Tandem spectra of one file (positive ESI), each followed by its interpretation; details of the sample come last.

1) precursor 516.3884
102.1269 : 4%; 103.0382 : 81% C4H7O3+; 121.0639 : 64% C8H9O+; 131.0693 : 3%; 133.0849 : 100%; 147.0639 : 4% C6H11O4+; 147.0793 : 15% C10H11O+; 149.0950 : 3%; 163.1107 : 4% C11H15O+; 165.0897 : 88% C10H13O2+;
167.1049 : 3%; 177.1107 : 23%; 191.1051 : 5% C12H15O2+; 209.1156 : 37% C12H17O3+; 247.2036 : 13% C17H27O+; 261.2192 : 37% C18H29O+; 271.1515 : 9% C14H23O5+; 287.2343 : 3%; 291.2297 : 14%; 305.2451 : 67%;
315.1772 : 9% C16H27O6+; 349.2709 : 4%; 359.2036 : 47% C18H31O7+; 499.3592 : 5% C28H51O7+ loss of NH3
-> Ion C28H54NO7+, likely [M+NH4]+ of C28H50O7; structure open. Estimated probability 0.97. Retention 16.6 min.

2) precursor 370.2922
93.0691 : 3%; 121.0638 : 76% C8H9O+; 133.0849 : 31%; 139.0739 : 7% C8H11O2+; 165.0895 : 90% C10H13O2+; 183.1001 : 3%; 209.1171 : 6%; 227.1258 : 100% C12H19O4+; 275.9167 : 3%; 291.3220 : 3%
-> Ion C21H40NO4+, likely [M+NH4]+ of C21H36O4; structure open. Likely class: Phenol ethers. Estimated probability 0.97. Retention 16.8 min.
Ranked candidates for C21H36O4 [M+NH4]+: CCCCCCC(C)(C)c1ccc(OCCOCCOCCO)cc1, p=29%; none of these, p=71%

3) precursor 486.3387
121.0638 : 66% C8H9O+; 133.0848 : 78%; 147.0792 : 14% C10H11O+; 165.0896 : 88% C10H13O2+; 177.1105 : 14%; 209.1154 : 39% C12H17O3+; 227.1259 : 9% C12H19O4+; 247.2036 : 37% C17H27O+; 271.1520 : 8% C14H23O5+; 291.2295 : 48% C19H31O2+;
297.1459 : 3%; 311.1977 : 17%; 315.1774 : 100% C16H27O6+; 333.2368 : 16%; 334.2395 : 6%; 415.3147 : 21%; 416.3171 : 10%; 441.3155 : 4%; 449.3579 : 4%; 486.3385 : 18% C26H48NO7+ precursor
-> Ion C26H48NO7+, likely [M+NH4]+ of C26H44O7; structure open. Estimated probability 0.93. Retention 16.8 min.
Ranked candidates for C26H44O7 [M+NH4]+: CCCCCCCCCc1ccc(OCCOCCOCCOCCOCCC(=O)O)cc1, p=26%; none of these, p=74%

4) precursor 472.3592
103.0382 : 46% C4H7O3+; 103.0745 : 5% C5H11O2+; 121.0638 : 72% C8H9O+; 133.0849 : 85%; 147.0792 : 11% C10H11O+; 163.1101 : 3%; 165.0896 : 100% C10H13O2+; 167.1044 : 3%; 177.1105 : 15%; 209.1156 : 42% C12H17O3+;
227.1259 : 8% C12H19O4+; 247.2043 : 5% C17H27O+; 261.2191 : 24%; 271.1520 : 9% C14H23O5+; 288.2874 : 5% C17H38NO2+; 291.2294 : 8%; 305.2450 : 40%; 315.1775 : 93% C16H27O6+; 436.3433 : 5%; 455.3330 : 3%
-> Ion C26H50NO6+, likely [M+NH4]+ of C26H46O6; structure open. Estimated probability 0.92. Retention 17.1 min.
Ranked candidates for C26H46O6 [M+NH4]+: CCCCCCCCCCc1ccc(OCCOCCOCCOCCOCCO)cc1 (in silico), p=15%; none of these, p=85%

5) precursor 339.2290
95.0850 : 2% C7H11+; 97.0642 : 2% C6H9O+; 97.1005 : 1% C7H13+; 109.1004 : 2% C8H13+; 111.1162 : 1% C8H15+; 121.1000 : 1% C9H13+; 123.1160 : 4% C9H15+; 135.1158 : 1% C10H15+; 149.1321 : 1% C11H17+; 151.1107 : 4% C10H15O+;
161.0798 : 1%; 161.0949 : 2% C11H13O+; 165.0533 : 1%; 174.1028 : 4% C12H14O+•; 175.1095 : 1% C12H15O+; 179.1055 : 1% C11H15O2+; 201.1261 : 2% C14H17O+; 215.1416 : 2% C15H19O+; 227.1049 : 5% C15H15O2+; 229.1570 : 9% C16H21O+;
233.1492 : 1%; 241.1206 : 5% C16H17O2+ loss of C7H14; 241.1571 : 1% C17H21O+ loss of C6H10O; 255.1366 : 1% C17H19O2+ loss of C6H12; 269.1265 : 2%; 281.1492 : 3%; 282.1530 : 2%; 282.1714 : 3%; 283.1671 : 12% C19H23O2+ loss of C4H8; 297.2182 : 1% C21H29O+ loss of C2H2O;
303.2286 : 1%; 311.2351 : 1% C22H31O+ loss of CO; 321.2193 : 4% C23H29O+ loss of H2O; 323.1982 : 9% C22H27O2+ loss of CH4; 324.2019 : 5%; 339.2293 : 100% C23H31O2+ precursor
-> The ion is C23H31O2+. Estimated probability 0.97. Retention 17.3 min.

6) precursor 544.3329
146.9805 : 100% C2H5NaO4P+; 184.0719 : 10%; 339.2867 : 58% C21H39O3+; 361.2683 : 6% C21H38NaO3+; 485.2597 : 65% C23H43NaO7P+ loss of C3H9N; 544.3340 : 8% C26H52NNaO7P+ precursor
-> Ion C26H52NNaO7P+, likely [M+Na]+ of C26H52NO7P; structure open. Likely class: Glycerophospholipids. Estimated probability 0.99. Retention 17.7 min.

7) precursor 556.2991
91.0536 : 6% C7H7+; 93.0693 : 7% C7H9+; 95.0849 : 6% C7H11+; 103.0382 : 11% C4H7O3+; 105.0691 : 7% C8H9+; 107.0847 : 4% C8H11+; 117.0689 : 5% C9H9+; 119.0846 : 9% C9H11+; 121.1001 : 5% C9H13+; 131.0844 : 7% C10H11+;
133.0999 : 6% C10H13+; 145.0999 : 5% C11H13+; 157.0483 : 4%; 171.1152 : 3%; 356.2914 : 5% C24H38NO+; 374.2138 : 6%; 415.2806 : 100% C26H39O4+
-> The ion is C28H47NO8P+. Likely class: Glycerophospholipids. Estimated probability 0.99. Retention 17.7 min.

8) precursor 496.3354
104.1062 : 53% C5H14NO+; 184.0719 : 100% C5H15NO4P+; 313.2711 : 3%; 478.3251 : 11% C24H49NO6P+ loss of H2O; 496.3355 : 12% C24H51NO7P+ precursor
-> Lipid: LPC 16:0 (C24H50NO7P, [M+H]+). Retention 18.0 min.

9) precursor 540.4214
102.0906 : 2% C5H12NO+; 104.0700 : 1% C4H10NO2+; 135.0795 : 1% C9H11O+; 137.0951 : 1%; 139.0743 : 1%; 153.0903 : 1%; 158.0801 : 2% C7H12NO3+; 163.0738 : 1% C10H11O2+; 176.0904 : 1% C7H14NO4+; 181.0846 : 3% C10H13O3+;
209.1524 : 1%; 212.2357 : 3% C14H30N+; 225.1104 : 12% C12H17O4+; 238.2516 : 1%; 240.2665 : 1% C16H34N+; 256.2619 : 1%; 270.2772 : 4% C17H36NO+; 281.1727 : 8% C16H25O4+; 286.2717 : 1% C17H36NO2+; 288.2867 : 1% C17H38NO2+;
314.2654 : 1%; 340.2093 : 2% C18H30NO5+; 354.2237 : 1%; 358.2196 : 11% C18H32NO6+; 522.4117 : 19% C31H56NO5+ loss of H2O; 540.4220 : 100% C31H58NO6+ precursor
-> The ion is C31H58NO6+. Likely class: Fatty Acyls. Estimated probability 0.95. Retention 18.4 min.

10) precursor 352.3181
95.0850 : 40% C7H11+; 97.1006 : 7% C7H13+; 107.0848 : 3%; 109.1005 : 32% C8H13+; 111.1161 : 4%; 121.1003 : 7% C9H13+; 123.1161 : 29% C9H15+; 127.1109 : 3%; 133.1003 : 4% C10H13+; 135.1158 : 7% C10H15+;
137.1315 : 15% C10H17+; 141.1264 : 13% C9H17O+; 147.1159 : 4%; 149.1314 : 6% C11H17+; 151.1470 : 6% C11H19+; 161.1314 : 14% C12H17+; 165.1626 : 3%; 173.1314 : 4% C13H17+; 175.1468 : 4% C13H19+; 179.1418 : 8% C12H19O+;
187.1467 : 4% C14H19+; 195.1730 : 8% C13H23O+; 209.1884 : 4%; 237.1832 : 4%; 251.1988 : 5% C16H27O2+; 265.2144 : 3%; 289.2870 : 5% C21H37+ loss of CH5NO2; 295.1805 : 5%; 296.1839 : 4%; 299.2714 : 9% C22H35+ loss of 2 H2O + NH3;
307.2976 : 5% C21H39O+ loss of CH3NO; 316.2305 : 4%; 317.2818 : 24% C22H37O+ loss of H2O + NH3; 335.2921 : 100% C22H39O2+ loss of NH3; 352.3179 : 12% C22H42NO2+ precursor
-> The ion is C22H42NO2+. Estimated probability 0.99. Retention 18.7 min.

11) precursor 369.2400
93.0693 : 1% C7H9+; 95.0848 : 4% C7H11+; 96.0879 : 1%; 97.1005 : 3% C7H13+; 109.1005 : 3% C8H13+; 110.1040 : 1%; 111.0796 : 2% C7H11O+; 111.1160 : 1% C8H15+; 119.0846 : 3% C9H11+; 121.1001 : 3% C9H13+;
122.1035 : 2%; 123.1157 : 1% C9H15+; 135.1156 : 3% C10H15+; 136.1191 : 1%; 149.1317 : 1% C11H17+; 163.0740 : 2% C10H11O2+; 233.1517 : 2% C15H21O2+; 245.1511 : 2% C16H21O2+; 257.1151 : 7% C16H17O3+; 257.1880 : 11% C18H25O+;
259.1673 : 21% C17H23O2+; 261.0658 : 2%; 266.2538 : 2%; 285.1464 : 5% C18H21O3+ loss of C6H12; 285.1823 : 3% C19H25O2+ loss of C5H8O; 287.1389 : 3%; 287.1973 : 1% C19H27O2+ loss of C5H6O; 295.1675 : 1% C20H23O2+ loss of C4H10O; 299.1178 : 2%; 313.1412 : 1%;
313.1757 : 18%; 323.2348 : 2% C23H31O+ loss of CH2O2; 327.0755 : 8%; 341.2095 : 4% C22H29O3+ loss of C2H4; 351.2295 : 7% C24H31O2+ loss of H2O; 369.2393 : 100% C24H33O3+ precursor
-> The ion is C24H33O3+. Estimated probability 0.95. Retention 19.0 min.

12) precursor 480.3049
104.1062 : 100% C5H14NO+; 124.9988 : 22% C2H6O4P+; 181.0245 : 34% C5H10O5P+; 184.0719 : 58% C5H15NO4P+; 240.0975 : 35% C8H19NO5P+; 308.2923 : 3%; 339.2866 : 34% C21H39O3+
-> The ion is C23H47NO7P+. Likely class: Glycerophospholipids. Estimated probability 1.00. Retention 19.1 min.

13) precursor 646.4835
121.0639 : 18% C8H9O+; 131.0692 : 7% C6H11O3+; 133.0849 : 100%; 147.0793 : 11% C10H11O+; 149.0948 : 4% C10H13O+; 165.0897 : 31% C10H13O2+; 167.1054 : 4%; 177.1107 : 25%; 184.0719 : 5%; 191.1051 : 5% C12H15O2+;
193.1207 : 3%; 209.1154 : 13% C12H17O3+; 221.1369 : 4%; 247.2036 : 37% C17H27O+; 273.2193 : 6% C19H29O+; 291.2297 : 82% C19H31O2+; 315.1767 : 3%; 335.2556 : 9% C21H35O3+; 359.2039 : 3%; 447.2554 : 8% C22H39O9+;
573.3952 : 7% C31H57O9+ loss of C4H11N; 646.4846 : 5% C35H68NO9+ precursor
-> Ion C35H68NO9+, likely [M+NH4]+ of C35H64O9; structure open. Likely class: Phenol ethers. Estimated probability 0.92. Retention 19.2 min.
Ranked candidates for C35H64O9 [M+NH4]+: CCCCCCCCCc1ccc(OCCOCCOCCOCCOCCOCCOCCOCCOCCCC)cc1, p=8%; CCCCCCCCCc1ccc(OCCOCCOCCOCCOCCOCCOCCOCCOC(C)(C)C)cc1 (in silico), p=6%; none of these, p=86%

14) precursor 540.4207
104.0699 : 27% C4H10NO2+; 109.1004 : 9% C8H13+; 122.0803 : 4%; 139.0742 : 8% C8H11O2+; 149.1313 : 9% C11H17+; 151.1469 : 11% C11H19+; 167.1418 : 7% C11H19O+; 195.1365 : 100% C12H19O2+; 212.2356 : 20% C14H30N+; 238.2511 : 6% C16H32N+;
256.2615 : 4%; 270.2770 : 7% C17H36NO+; 281.1726 : 20% C16H25O4+; 310.1989 : 5% C17H28NO4+; 340.2093 : 5% C18H30NO5+; 342.2249 : 3%; 354.2243 : 4% C19H32NO5+; 358.2195 : 57% C18H32NO6+; 492.4014 : 4%; 522.4114 : 21% C31H56NO5+ loss of H2O;
540.4219 : 89% C31H58NO6+ precursor
-> Tentative composition C31H58NO6+. Estimated probability 0.67. Retention 19.4 min.

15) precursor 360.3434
122.0803 : 2% C4H12NO3+; 150.1114 : 1% C6H16NO3+; 255.2300 : 1%; 256.2617 : 1% C16H34NO+; 298.3083 : 11% C19H40NO+ loss of C2H6O2; 304.2823 : 13% C17H38NO3+ loss of C4H8; 342.2763 : 1%; 342.3343 : 1% C21H44NO2+ loss of H2O; 360.3447 : 100% C21H46NO3+ precursor
-> The ion is C21H46NO3+. Estimated probability 0.92. Retention 19.8 min.
Ranked candidates for C21H45NO3 [M+H]+: CCCCCCCCCCCCCCCCC[N+]([O-])(CCO)CCO (in silico), p=12%; none of these, p=88%

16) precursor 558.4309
121.0639 : 33% C8H9O+; 133.0849 : 100%; 147.0793 : 9% C10H11O+; 165.0897 : 64% C10H13O2+; 167.1054 : 3%; 177.1107 : 28%; 191.1051 : 5% C12H15O2+; 209.1156 : 30% C12H17O3+; 221.1364 : 3%; 247.2038 : 29% C17H27O+;
271.1520 : 11% C14H23O5+; 273.2189 : 4%; 291.2297 : 72% C19H31O2+; 315.1776 : 11% C16H27O6+; 335.2556 : 7%; 359.2036 : 82% C18H31O7+; 417.2971 : 3%; 485.3432 : 21% C27H49O7+ loss of C4H11N; 558.4353 : 5% C31H60NO7+ precursor
-> Ion C31H60NO7+, likely [M+NH4]+ of C31H56O7; structure open. Estimated probability 0.94. Retention 20.1 min.

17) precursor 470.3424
270.1326 : 3% C13H20NO5+; 270.2770 : 33% C17H36NO+; 288.1419 : 5% C13H22NO6+; 288.2867 : 2% C17H38NO2+; 298.3088 : 1%; 316.3189 : 3% C19H42NO2+; 414.0548 : 2%; 451.3575 : 1%; 452.3328 : 18% C26H46NO5+ loss of H2O; 470.3427 : 100% C26H48NO6+ precursor
-> C26H48NO6+ fits the precursor and fragments; [M+H]+ of C26H47NO6. Structure not assigned. Retention 20.2 min.

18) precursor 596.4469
104.0699 : 6% C4H10NO2+; 141.0535 : 18% C7H9O3+; 184.0720 : 3%; 209.1157 : 4% C12H17O3+; 237.1103 : 21% C13H17O4+; 281.1362 : 39% C15H21O5+; 293.1723 : 7% C17H25O4+; 304.2824 : 4% C17H38NO3+; 337.1984 : 78% C19H29O5+; 358.1834 : 4% C17H28NO7+;
414.2452 : 17% C21H36NO7+; 596.4478 : 100% C34H62NO7+ precursor
-> Formula C34H61NO7 ([M+H]+), rings plus double bonds: 5. No structure assigned. Retention 20.6 min.

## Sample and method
Sample origin: Homo sapiens
Acquired on: LTQ Orbitrap Velos
Preparation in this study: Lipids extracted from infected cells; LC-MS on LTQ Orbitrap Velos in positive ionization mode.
Dose: MOI 5
Treatment: icSARS-CoV infection
Material: cells
Time: 60 h post-infection
Method: lipidomics, positive ionization, LTQ Orbitrap Velos
Strain: 2B4
Study: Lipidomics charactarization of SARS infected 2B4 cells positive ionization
Keywords: proteomics
